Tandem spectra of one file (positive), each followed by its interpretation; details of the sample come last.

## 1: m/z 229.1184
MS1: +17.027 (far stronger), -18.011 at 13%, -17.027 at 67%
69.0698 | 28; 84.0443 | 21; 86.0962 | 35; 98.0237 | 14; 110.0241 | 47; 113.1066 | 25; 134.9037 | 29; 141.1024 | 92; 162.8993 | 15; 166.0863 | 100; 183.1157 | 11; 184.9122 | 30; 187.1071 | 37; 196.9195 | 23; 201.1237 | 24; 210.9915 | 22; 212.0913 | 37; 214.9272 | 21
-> The ion is C10H17N2O4+. Likely class: Carboxylic acids and derivatives. Elutes at 3.5 min. Collision energy 32.
Structure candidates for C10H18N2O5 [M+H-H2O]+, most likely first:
  Asp-Ile, CCC(C)C(NC(=O)C(N)CC(=O)O)C(=O)O: 0.24
  aspartylleucine, CC(C)CC(NC(=O)C(N)CC(=O)O)C(=O)O: 0.03
  something else: 0.73

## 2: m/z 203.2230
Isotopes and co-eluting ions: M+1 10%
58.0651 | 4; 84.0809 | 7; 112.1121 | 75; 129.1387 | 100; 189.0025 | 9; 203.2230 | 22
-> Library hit: Spermine; C10H26N4; [M+H]+; NCCCNCCCCNCCCN. Class: Organic nitrogen compounds > Organonitrogen compounds. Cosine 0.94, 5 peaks. Elutes at 3.5 min. Collision energy 32.

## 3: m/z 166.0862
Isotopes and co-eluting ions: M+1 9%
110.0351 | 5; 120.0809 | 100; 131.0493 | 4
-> C9H11NO2, seen as [M+H]+. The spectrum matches Phenylalanine, NC(Cc1ccccc1)C(=O)O (MSI level 2). Regioisomers cannot be ruled out by MS2. (Organic acids and derivatives > Carboxylic acids and derivatives) May be an in-source fragment of scan 1. Elutes at 3.6 min. Collision energy 32.

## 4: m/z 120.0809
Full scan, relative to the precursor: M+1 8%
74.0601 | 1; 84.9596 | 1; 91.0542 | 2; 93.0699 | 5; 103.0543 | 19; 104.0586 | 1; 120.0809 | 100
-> The ion is C8H10N+. May be an in-source fragment. Elutes at 3.6 min. Collision energy 32.

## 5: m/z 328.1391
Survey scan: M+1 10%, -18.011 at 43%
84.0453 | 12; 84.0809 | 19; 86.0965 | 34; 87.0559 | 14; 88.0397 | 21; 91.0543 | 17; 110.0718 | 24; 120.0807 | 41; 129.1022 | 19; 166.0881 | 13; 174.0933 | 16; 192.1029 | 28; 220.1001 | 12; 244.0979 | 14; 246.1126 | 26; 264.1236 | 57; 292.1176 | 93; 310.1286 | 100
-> [M+H]+ of C15H21NO7; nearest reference O=CC(NC(Cc1ccccc1)C(=O)O)C(O)C(O)C(O)CO, or a close isomer. Elutes at 3.6 min. Collision energy 32.

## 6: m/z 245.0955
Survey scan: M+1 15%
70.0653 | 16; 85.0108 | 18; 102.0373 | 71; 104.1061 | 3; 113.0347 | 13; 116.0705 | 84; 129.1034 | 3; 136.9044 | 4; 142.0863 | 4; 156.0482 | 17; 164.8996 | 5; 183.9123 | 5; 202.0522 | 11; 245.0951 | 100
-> Ion C10H17N2O3S+, likely [M+H]+ of C10H16N2O3S; structure open. Likely class: Carboxylic acids and derivatives. Elutes at 3.6 min. Collision energy 32.

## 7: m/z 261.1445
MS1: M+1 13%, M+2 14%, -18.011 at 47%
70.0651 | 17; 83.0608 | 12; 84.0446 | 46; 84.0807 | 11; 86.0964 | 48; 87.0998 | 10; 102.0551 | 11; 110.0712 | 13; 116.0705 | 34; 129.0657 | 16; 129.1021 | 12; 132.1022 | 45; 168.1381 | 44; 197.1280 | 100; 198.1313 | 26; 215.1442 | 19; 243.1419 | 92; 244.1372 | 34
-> Peaks explained: 197.1280 C10H17N2O2+, 86.0964 C5H12N+. The ion is C11H21N2O5+. Likely class: Carboxylic acids and derivatives. Elutes at 3.6 min. Collision energy 32.

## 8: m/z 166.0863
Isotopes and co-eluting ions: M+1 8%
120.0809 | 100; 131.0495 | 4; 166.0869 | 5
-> Putatively Phenylalanine (C9H11NO2, [M+H]+): NC(Cc1ccccc1)C(=O)O. Compound class: Organic acids and derivatives / Carboxylic acids and derivatives. Elutes at 3.6 min. Collision energy 32.

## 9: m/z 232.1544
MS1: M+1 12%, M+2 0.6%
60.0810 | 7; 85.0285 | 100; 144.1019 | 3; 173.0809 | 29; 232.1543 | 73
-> The ion is C11H22NO4+. Elutes at 3.6 min. Collision energy 32.

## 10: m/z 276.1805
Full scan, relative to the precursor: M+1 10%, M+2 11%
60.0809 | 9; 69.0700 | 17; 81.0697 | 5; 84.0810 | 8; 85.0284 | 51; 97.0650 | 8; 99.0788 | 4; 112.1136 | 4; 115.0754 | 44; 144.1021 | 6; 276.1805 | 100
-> Fragments: 115.0754 C6H11O2+, 85.0284 C4H5O2+. CAR 6:0;O, C13H25NO5, [M+H]+; acylcarnitine by its class-specific fragments. Elutes at 3.7 min. Collision energy 32.

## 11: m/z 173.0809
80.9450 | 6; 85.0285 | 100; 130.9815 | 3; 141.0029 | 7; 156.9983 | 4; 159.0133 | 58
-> The ion is C8H13O4+. May be an in-source fragment. Elutes at 3.7 min. Collision energy 32.

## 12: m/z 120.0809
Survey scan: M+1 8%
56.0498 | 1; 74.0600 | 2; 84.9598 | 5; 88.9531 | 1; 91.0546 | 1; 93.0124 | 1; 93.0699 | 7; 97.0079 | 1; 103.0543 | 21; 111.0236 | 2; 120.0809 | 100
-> The ion is C8H10N+. Likely class: Organonitrogen compounds. May be an in-source fragment. Elutes at 3.7 min. Collision energy 32.

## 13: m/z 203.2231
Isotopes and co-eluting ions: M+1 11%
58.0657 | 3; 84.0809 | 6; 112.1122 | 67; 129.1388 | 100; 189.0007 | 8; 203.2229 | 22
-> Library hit: Spermine; C10H26N4; [M+H]+; NCCCNCCCCNCCCN. Belongs to Organic nitrogen compounds / Organonitrogen compounds. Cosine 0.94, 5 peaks. Elutes at 3.7 min. Collision energy 32.

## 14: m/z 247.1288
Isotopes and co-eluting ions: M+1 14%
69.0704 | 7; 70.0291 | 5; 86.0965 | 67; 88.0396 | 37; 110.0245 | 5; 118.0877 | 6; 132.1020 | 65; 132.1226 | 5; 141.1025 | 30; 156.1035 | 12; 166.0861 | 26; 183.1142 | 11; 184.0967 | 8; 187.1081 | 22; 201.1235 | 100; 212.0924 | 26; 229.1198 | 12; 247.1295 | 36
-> Ion C10H19N2O5+, likely [M+H]+ of C10H18N2O5; structure open. Elutes at 3.7 min. Collision energy 32.
Structure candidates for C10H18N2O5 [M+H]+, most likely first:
  beta-Aspartylleucine, CC(C)CC(NC(=O)CC(N)C(=O)O)C(=O)O: 0.43
  Asp-Ile, CCC(C)C(NC(=O)C(N)CC(=O)O)C(=O)O: 0.03
  something else: 0.54

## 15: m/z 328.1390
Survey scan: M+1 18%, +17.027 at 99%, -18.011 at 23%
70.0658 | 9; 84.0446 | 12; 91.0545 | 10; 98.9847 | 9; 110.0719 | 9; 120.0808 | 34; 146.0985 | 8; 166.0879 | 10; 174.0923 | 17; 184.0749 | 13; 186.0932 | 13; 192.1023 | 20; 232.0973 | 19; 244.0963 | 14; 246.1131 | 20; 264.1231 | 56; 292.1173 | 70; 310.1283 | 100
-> The precursor loses H2O (water) to 310.1283, H4O2 (two waters) to 292.1173. C15H21NO7, [M+H]+: O=CC(NC(Cc1ccccc1)C(=O)O)C(O)C(O)C(O)CO or an isomer (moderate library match). Elutes at 3.7 min. Collision energy 32.

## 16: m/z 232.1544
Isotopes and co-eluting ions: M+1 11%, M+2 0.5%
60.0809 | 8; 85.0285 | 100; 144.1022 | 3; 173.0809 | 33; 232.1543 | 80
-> Fragments are those of a acylcarnitine. Mass fits CAR 4:0, C11H21NO4, as [M+H]+. Elutes at 3.7 min. Collision energy 32.

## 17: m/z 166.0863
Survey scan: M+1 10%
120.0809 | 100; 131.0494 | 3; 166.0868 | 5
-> Assigned ions: 131.0494 C9H7O+, 120.0809 C8H10N+. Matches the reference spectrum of Phenylalanine. Formula C9H11NO2, ion [M+H]+, structure NC(Cc1ccccc1)C(=O)O. Isomers are not excluded. Belongs to Carboxylic acids and derivatives. Co-elutes with scan 14, which gives this ion as a fragment: possibly formed in the source. Elutes at 3.7 min. Collision energy 32.

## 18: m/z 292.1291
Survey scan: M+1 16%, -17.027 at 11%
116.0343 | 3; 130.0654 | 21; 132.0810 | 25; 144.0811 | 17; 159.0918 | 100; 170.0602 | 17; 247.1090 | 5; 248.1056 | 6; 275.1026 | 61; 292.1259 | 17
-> The ion is C14H18N3O4+. Likely class: Carboxylic acids and derivatives. Elutes at 3.7 min. Collision energy 32.

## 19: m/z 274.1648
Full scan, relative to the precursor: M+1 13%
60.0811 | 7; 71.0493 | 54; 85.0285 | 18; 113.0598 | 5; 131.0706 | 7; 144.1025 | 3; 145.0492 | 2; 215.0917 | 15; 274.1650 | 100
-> Ion C13H24NO5+, likely [M+H]+ of C13H23NO5; structure open. Elutes at 3.7 min. Collision energy 32.

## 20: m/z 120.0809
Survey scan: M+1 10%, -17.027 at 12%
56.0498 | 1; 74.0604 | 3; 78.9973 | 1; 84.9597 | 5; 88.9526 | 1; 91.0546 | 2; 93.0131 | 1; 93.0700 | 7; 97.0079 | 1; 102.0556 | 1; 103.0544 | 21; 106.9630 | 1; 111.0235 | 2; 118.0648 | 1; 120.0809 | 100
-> Fragments: 103.0544 C8H7+, 93.0700 C7H9+, 91.0546 C7H7+, 56.0498 C3H6N+. The ion is C8H10N+. May be an in-source fragment. Elutes at 3.7 min. Collision energy 32.

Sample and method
Mass spectrometer: Thermo Q Exactive HF-X Orbitrap
Preparation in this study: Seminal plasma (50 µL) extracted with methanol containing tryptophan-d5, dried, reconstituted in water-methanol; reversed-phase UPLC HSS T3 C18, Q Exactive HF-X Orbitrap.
Run type: pooled QC
Sample: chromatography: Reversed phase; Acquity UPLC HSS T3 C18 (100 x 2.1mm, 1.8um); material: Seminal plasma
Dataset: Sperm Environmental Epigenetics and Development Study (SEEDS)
